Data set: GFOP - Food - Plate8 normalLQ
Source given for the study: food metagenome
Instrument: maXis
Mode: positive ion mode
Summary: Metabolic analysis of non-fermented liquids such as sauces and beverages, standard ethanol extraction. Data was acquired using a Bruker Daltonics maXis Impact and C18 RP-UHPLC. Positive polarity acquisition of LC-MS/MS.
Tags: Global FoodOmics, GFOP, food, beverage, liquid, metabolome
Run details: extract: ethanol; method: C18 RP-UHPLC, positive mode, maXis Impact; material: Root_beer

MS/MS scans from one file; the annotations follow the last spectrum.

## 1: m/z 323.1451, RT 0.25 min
dominant (>50%) at m/z 215.102 [C9H15N2O4+].
major (20-50%) at m/z 127.039 [C6H7O3+] 137.071 [C7H9N2O+] 197.092 [C9H13N2O3+] 245.113 [C10H17N2O5+ loss of C2H6O3] 305.134 [C12H21N2O7+ loss of H2O] 323.145 [precursor].
minor (5-20%) at m/z 85.029 [C4H5O2+] 97.029 [C5H5O2+] 123.055 [C6H7N2O+] 145.050 [C6H9O4+] 151.086 [C8H11N2O+] 153.065 [C7H9N2O2+] 161.070 [C9H9N2O+] 167.082 [C8H11N2O2+] 179.082 [C9H11N2O2+] 191.081 [C10H11N2O2+] 209.091 [C10H13N2O3+] 213.087 [C9H13N2O4+] 216.105 227.103 [C10H15N2O4+ loss of C2H8O4] 269.113 [C12H17N2O5+ loss of 3 H2O] 287.123 [C12H19N2O6+ loss of 2 H2O].
trace (<5%) at m/z 135.055 [C7H7N2O+] 150.079 163.087 [C9H11N2O+] 195.077 [C9H11N2O3+] 306.137.
## 2: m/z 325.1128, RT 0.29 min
dominant (>50%) at m/z 85.029 [C4H5O2+] 127.039 [C6H7O3+] 145.050 [C6H9O4+] 215.102.
major (20-50%) at m/z 97.029 [C5H5O2+] 137.071 197.092 305.135 323.145.
minor (5-20%) at m/z 69.035 99.045 [C5H7O2+] 101.024 [C4H5O3+] 109.029 [C6H5O2+] 115.039 [C5H7O3+] 123.055 128.042 151.086 153.067 163.060 [C6H11O5+] 167.081 179.082 191.082 209.092 216.107 227.103 245.113 269.112 287.125.
## 3: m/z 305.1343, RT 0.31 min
dominant (>50%) at m/z 215.102 [C9H15N2O4+ loss of C3H6O3] 305.134 [precursor].
major (20-50%) at m/z 123.055 [C6H7N2O+] 127.038 137.071 [C7H9N2O+] 167.081 [C8H11N2O2+] 179.081 [C9H11N2O2+] 197.091 [C9H13N2O3+].
minor (5-20%) at m/z 149.071 [C8H9N2O+] 150.079 151.086 [C8H11N2O+] 153.065 [C7H9N2O2+] 161.070 163.087 [C9H11N2O+] 191.082 [C10H11N2O2+] 209.092 [C10H13N2O3+ loss of C2H8O4] 216.104 227.103 [C10H15N2O4+ loss of C2H6O3] 245.113 [C10H17N2O5+ loss of C2H4O2] 269.111 287.122 [C12H19N2O6+ loss of H2O].
trace (<5%) at m/z 109.029 [C6H5O2+] 124.061 135.056 [C7H7N2O+] 138.075 181.097 [C9H13N2O2+] 198.095 233.091 [C12H13N2O3+ loss of H8O4].
## 4: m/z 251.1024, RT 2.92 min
dominant (>50%) at m/z 161.071 [C9H9N2O+ loss of C3H6O3].
major (20-50%) at m/z 160.063 [C9H8N2O+•] 187.087 [C11H11N2O+ loss of CH2O2 + H2O].
minor (5-20%) at m/z 133.074 148.061 159.091 [C10H11N2+ loss of C2H4O4] 162.074 173.071 [C10H9N2O+ loss of C2H6O3] 174.077 185.071 [C11H9N2O+ loss of CH6O3] 215.081 [C12H11N2O2+ loss of 2 H2O] 233.094 251.100 [precursor].
trace (<5%) at m/z 93.035 117.056 118.065 131.061 132.069 143.062 145.077 [C9H9N2+] 157.076 [C10H9N2+ loss of C2H6O4] 159.055 186.076 189.064 203.083.
## 5: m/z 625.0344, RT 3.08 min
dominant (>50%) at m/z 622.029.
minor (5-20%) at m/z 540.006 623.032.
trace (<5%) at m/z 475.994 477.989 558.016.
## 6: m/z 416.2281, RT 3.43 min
dominant (>50%) at m/z 216.123 [C10H18NO4+].
major (20-50%) at m/z 159.065 [C7H11O4+] 202.107 [C9H16NO4+].
minor (5-20%) at m/z 102.092 115.040 [C5H7O3+] 123.117 [C9H15+] 145.048 217.127 242.139 [C12H20NO4+] 416.229 [precursor].
trace (<5%) at m/z 81.070 84.081 99.044 [C5H7O2+] 144.066 149.024 176.091 203.111.
## 7: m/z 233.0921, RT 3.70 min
dominant (>50%) at m/z 174.079 [C10H10N2O+•] 185.071 [C11H9N2O+ loss of CH4O2].
major (20-50%) at m/z 173.071 [C10H9N2O+ loss of C2H4O2].
minor (5-20%) at m/z 145.076 [C9H9N2+ loss of C3H4O3] 160.063 161.070 [C9H9N2O+ loss of C3H4O2] 175.082 186.074 187.086 [C11H11N2O+ loss of CH2O2] 203.079 233.092 [precursor].
trace (<5%) at m/z 131.062 156.068 157.077 159.091 202.074 215.080.
## 8: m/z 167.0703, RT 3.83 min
dominant (>50%) at m/z 93.034 [C6H5O+ loss of C3H6O2] 111.044 [C6H7O2+ loss of C3H4O].
major (20-50%) at m/z 65.039 [C5H5+].
minor (5-20%) at m/z 82.041 110.038 112.046 121.040.
trace (<5%) at m/z 66.043 93.014 94.038 137.026 139.039 [C7H7O3+ loss of C2H4] 139.074 167.071 [precursor].
## 9: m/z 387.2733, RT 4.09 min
dominant (>50%) at m/z 205.131 [C10H18N2NaO+].
minor (5-20%) at m/z 178.120 [C9H17NNaO+] 206.134.
trace (<5%) at m/z 196.131.
## 10: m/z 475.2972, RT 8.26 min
dominant (>50%) at m/z 251.047 [C12H12O4P+] 307.110 [C16H20O4P+] 363.171 [C20H28O4P+].
major (20-50%) at m/z 252.050 364.178 [C20H29O4P+•].
minor (5-20%) at m/z 308.113 419.231.
trace (<5%) at m/z 175.017 253.050 307.053 325.126 420.239.
## 11: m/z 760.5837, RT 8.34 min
dominant (>50%) at m/z 184.074 [C5H15NO4P+].
minor (5-20%) at m/z 185.075 365.105 760.585 [precursor].
trace (<5%) at m/z 125.002.
## 12: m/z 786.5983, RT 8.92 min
dominant (>50%) at m/z 184.073 [C5H15NO4P+].
minor (5-20%) at m/z 146.980 185.076 603.533 [C39H71O4+] 786.605 [precursor].
trace (<5%) at m/z 365.107 600.505 604.535 782.558 783.570 784.569.

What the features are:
1 (323.1451): C12H23N2O8+; most likely C12H22N2O8 as [M+H]+. No structure assigned.
2 (325.1128): The ion is C12H21O10+.
3 (305.1343): The ion is C12H21N2O7+. Likely class: Diazines. Possibly an in-source product of 1.
4 (251.1024): C12H15N2O4+; most likely C12H14N2O4 as [M+H]+. No structure assigned.
Structure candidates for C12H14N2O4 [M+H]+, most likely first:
2-(furan-2-yl)-5-(2S,3S,4-trihydroxybutyl)pyrazine, OCC(O)C(O)Cc1cnc(-c2ccco2)cn1 0.19
OCC(O)C(O)C(O)c1cnc2ccccc2n1 0.12
2-(furan-2-yl)-6-(2S,3S,4-trihydroxybutyl)pyrazine, OCC(O)C(O)Cc1cncc(-c2ccco2)n1 0.09
something else 0.60
5 (625.0344): No annotation.
6 (416.2281): C20H34NO8+; most likely C20H33NO8 as [M+H]+. No structure assigned.
Structure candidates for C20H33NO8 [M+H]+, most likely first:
COC(=O)CCC(=O)OCCN1C(C)(C)CC(OC(=O)CCC(=O)O)CC1(C)C (in silico) 0.17
something else 0.83
7 (233.0921): C12H13N2O3+; most likely C12H12N2O3 as [M+H]+. No structure assigned.
8 (167.0703): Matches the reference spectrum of 3-Ethoxy-4-hydroxybenzaldehyde. Formula C9H10O3, ion [M+H]+, structure CCOc1cc(C=O)ccc1O. Class: Organooxygen compounds.
9 (387.2733): The ion is C20H36N4NaO2+.
10 (475.2972): C28H44O4P+; most likely C28H43O4P as [M+H]+. No structure assigned. Likely class: Organic phosphoric acids and derivatives.
Structure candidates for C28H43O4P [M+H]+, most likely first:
bis(2,4-ditert-butylphenyl) hydrogen phosphate, CC(C)(C)c1ccc(OP(=O)(O)Oc2ccc(C(C)(C)C)cc2C(C)(C)C)c(C(C)(C)C)c1 0.30
bis(2,6-ditert-butylphenyl) hydrogen phosphate, CC(C)(C)c1cccc(C(C)(C)C)c1OP(=O)(O)Oc1c(C(C)(C)C)cccc1C(C)(C)C 0.07
CC(C)(C)CC(C)(C)c1ccc(OP(=O)(O)Oc2ccc(C(C)(C)CC(C)(C)C)cc2)cc1 0.04
bis(3,5-ditert-butylphenyl) hydrogen phosphate, CC(C)(C)c1cc(OP(=O)(O)Oc2cc(C(C)(C)C)cc(C(C)(C)C)c2)cc(C(C)(C)C)c1 0.03
something else 0.56
11 (760.5837): C42H83NO8P+; most likely C42H82NO8P as [M+H]+. No structure assigned. Likely class: Glycerophospholipids.
12 (786.5983): The ion is C44H85NO8P+. Likely class: Glycerophospholipids.
